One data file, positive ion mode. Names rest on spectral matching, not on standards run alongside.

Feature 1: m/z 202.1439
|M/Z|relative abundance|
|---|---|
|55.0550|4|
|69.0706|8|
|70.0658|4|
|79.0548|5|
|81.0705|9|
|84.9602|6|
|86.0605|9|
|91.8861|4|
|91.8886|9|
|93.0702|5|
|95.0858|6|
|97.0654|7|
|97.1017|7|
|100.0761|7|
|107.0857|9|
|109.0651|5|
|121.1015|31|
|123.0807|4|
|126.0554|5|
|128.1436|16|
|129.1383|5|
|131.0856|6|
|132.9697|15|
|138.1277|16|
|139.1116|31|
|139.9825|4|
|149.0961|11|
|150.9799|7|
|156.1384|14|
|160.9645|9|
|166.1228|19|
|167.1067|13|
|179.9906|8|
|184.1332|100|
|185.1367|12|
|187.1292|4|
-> Ion formula C10H20NO3+; adduct and structure open. It comes off at 175 s.
Peak formulas, by exact mass: 55.0550: C4H7+ | 69.0706: C5H9+ | 79.0548: C6H7+ | 81.0705: C6H9+ | 86.0605: C4H8NO+ | 93.0702: C7H9+ | 95.0858: C7H11+ | 97.0654: C6H9O+ | 97.1017: C7H13+ | 100.0761: C5H10NO+ | 107.0857: C8H11+ (loss of C2H9NO3) | 109.0651: C7H9O+ (loss of C3H11NO2) | 121.1015: C9H13+ (loss of CH7NO3) | 123.0807: C8H11O+ (loss of C2H9NO2) | 128.1436: C8H18N+ (loss of C2H2O3) | 131.0856: C10H11+ (loss of H9NO3) | 138.1277: C9H16N+ (loss of CH2O2 + H2O) | 139.1116: C9H15O+ (loss of CH5NO2) | 149.0961: C10H13O+ (loss of 2 H2O + NH3) | 156.1384: C9H18NO+ (loss of CH2O2) | 166.1228: C10H16NO+ (loss of 2 H2O) | 167.1067: C10H15O2+ (loss of H2O + NH3) | 184.1332: C10H18NO2+ (loss of H2O)

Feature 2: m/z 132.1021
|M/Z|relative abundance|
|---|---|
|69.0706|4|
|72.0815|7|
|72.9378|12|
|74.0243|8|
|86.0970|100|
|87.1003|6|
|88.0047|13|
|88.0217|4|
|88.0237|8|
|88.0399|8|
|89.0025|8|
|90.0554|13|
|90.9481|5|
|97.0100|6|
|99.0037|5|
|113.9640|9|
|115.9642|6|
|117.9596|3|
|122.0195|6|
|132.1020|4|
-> Ion C6H14NO2+, likely [M+H]+ of C6H13NO2; structure open. Likely class: Carboxylic acids and derivatives. It comes off at 180 s.
Peak formulas, by exact mass: 69.0706: C5H9+ (loss of CH5NO2) | 72.0815: C4H10N+ (loss of C2H4O2) | 74.0243: C2H4NO2+ (loss of C4H10) | 86.0970: C5H12N+ (loss of CH2O2) | 88.0399: C3H6NO2+ (loss of C3H8) | 90.0554: C3H8NO2+ (loss of C3H6) | 132.1020: C6H14NO2+ (precursor)

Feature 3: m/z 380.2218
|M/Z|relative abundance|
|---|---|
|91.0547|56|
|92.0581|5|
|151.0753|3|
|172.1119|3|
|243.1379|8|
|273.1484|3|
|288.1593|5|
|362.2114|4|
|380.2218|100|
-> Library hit: donepezil; C24H29NO3; [M+H]+; COc1cc2c(cc1OC)C(=O)C(CC1CCN(Cc3ccccc3)CC1)C2. Compound class: Organoheterocyclic compounds > Piperidines. It comes off at 199 s.
Peak formulas, by exact mass: 91.0547: C7H7+ benzyl/tropylium | 151.0753: C9H11O2+ | 172.1119: C12H14N+ | 243.1379: C16H19O2+ | 273.1484: C17H21O3+ | 288.1593: C17H22NO3+ (*N1CCC(CC2Cc3cc(OC)c(OC)cc3C2=O)CC1) | 362.2114: C24H28NO2+ (loss of H2O) | 380.2218: C24H30NO3+ (precursor)

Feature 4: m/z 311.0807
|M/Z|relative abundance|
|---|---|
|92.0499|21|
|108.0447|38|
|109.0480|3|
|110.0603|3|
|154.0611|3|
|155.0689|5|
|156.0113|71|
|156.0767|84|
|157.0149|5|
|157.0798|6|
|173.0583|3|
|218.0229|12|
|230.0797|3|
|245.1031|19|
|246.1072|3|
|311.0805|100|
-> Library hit: Sulfadimethoxine; C12H14N4O4S; [M+H]+; COc1cc(NS(=O)(=O)c2ccc(N)cc2)nc(OC)n1. Could also be Sulfadoxine (COc1ncnc(NS(=O)(=O)c2ccc(N)cc2)c1OC). Compound class: Benzenoids > Benzene and substituted derivatives. It comes off at 202 s.
Peak formulas, by exact mass: 92.0499: C6H6N+ | 108.0447: C6H6NO+ | 110.0603: C6H8NO+ | 154.0611: C6H8N3O2+ | 156.0113: C6H6NO2S+ | 156.0767: C6H10N3O2+ | 218.0229: C6H8N3O4S+ (loss of C6H7N) | 245.1031: C12H13N4O2+ (loss of H2O2S) | 311.0805: C12H15N4O4S+ (precursor)

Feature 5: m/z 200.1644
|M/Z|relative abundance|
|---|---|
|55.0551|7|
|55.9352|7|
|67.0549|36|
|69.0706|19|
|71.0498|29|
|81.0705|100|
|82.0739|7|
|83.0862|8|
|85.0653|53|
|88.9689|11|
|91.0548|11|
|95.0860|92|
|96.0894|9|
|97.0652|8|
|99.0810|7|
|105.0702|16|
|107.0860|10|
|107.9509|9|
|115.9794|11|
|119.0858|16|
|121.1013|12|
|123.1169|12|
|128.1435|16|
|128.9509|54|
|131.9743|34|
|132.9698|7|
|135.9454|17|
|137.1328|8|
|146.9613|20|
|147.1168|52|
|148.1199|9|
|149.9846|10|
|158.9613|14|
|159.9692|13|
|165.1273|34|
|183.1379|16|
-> Ion formula C11H22NO2+; adduct and structure open. It comes off at 202 s.
Peak formulas, by exact mass: 55.0551: C4H7+ | 67.0549: C5H7+ | 69.0706: C5H9+ | 71.0498: C4H7O+ | 81.0705: C6H9+ | 83.0862: C6H11+ | 85.0653: C5H9O+ | 91.0548: C7H7+ | 95.0860: C7H11+ | 97.0652: C6H9O+ | 99.0810: C6H11O+ | 105.0702: C8H9+ (loss of C3H13NO2) | 107.0860: C8H11+ (loss of C3H11NO2) | 119.0858: C9H11+ (loss of C2H11NO2) | 121.1013: C9H13+ (loss of C2H9NO2) | 123.1169: C9H15+ (loss of C2H7NO2) | 137.1328: C10H17+ (loss of CH5NO2) | 147.1168: C11H15+ (loss of 2 H2O + NH3) | 165.1273: C11H17O+ (loss of H2O + NH3) | 183.1379: C11H19O2+ (loss of NH3)

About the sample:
Species: Homo sapiens
MS platform: Q Exactive
Study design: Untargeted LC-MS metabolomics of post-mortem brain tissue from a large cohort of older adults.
Material: brain tissue
Title: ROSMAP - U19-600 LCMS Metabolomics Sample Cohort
